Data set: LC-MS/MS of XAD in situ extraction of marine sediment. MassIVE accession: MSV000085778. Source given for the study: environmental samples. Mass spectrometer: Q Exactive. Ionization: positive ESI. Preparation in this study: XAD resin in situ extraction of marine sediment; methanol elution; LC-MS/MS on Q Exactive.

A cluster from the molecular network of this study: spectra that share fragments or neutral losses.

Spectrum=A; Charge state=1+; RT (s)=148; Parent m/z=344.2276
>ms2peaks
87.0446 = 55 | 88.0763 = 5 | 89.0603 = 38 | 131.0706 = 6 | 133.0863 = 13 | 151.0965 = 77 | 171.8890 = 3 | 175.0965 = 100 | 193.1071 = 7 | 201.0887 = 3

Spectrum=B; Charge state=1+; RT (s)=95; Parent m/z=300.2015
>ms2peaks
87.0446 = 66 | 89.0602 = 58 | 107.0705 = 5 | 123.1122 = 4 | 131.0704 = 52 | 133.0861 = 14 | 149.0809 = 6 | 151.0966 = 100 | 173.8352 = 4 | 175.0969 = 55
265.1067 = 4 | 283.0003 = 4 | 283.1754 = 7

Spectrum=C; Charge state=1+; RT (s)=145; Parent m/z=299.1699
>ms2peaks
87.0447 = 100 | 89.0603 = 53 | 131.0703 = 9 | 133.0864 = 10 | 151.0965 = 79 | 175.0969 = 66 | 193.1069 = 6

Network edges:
A - C: 45.0577 (+C2H7N)
A - B: 44.0261 (+C2H4O)

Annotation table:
A: C14H30O8, seen as [M+NH4]+; assigned to heptaethylene glycol, OCCOCCOCCOCCOCCOCCOCCO. Class: Organooxygen compounds.
C: C12H27O8+; most likely C12H26O8 as [M+H]+. No structure assigned. Class: Organooxygen compounds.
B: C12H26O7, seen as [M+NH4]+; assigned to Hexaethylene glycol, OCCOCCOCCOCCOCCOCCO. Class: Organooxygen compounds. (p = 0.91)
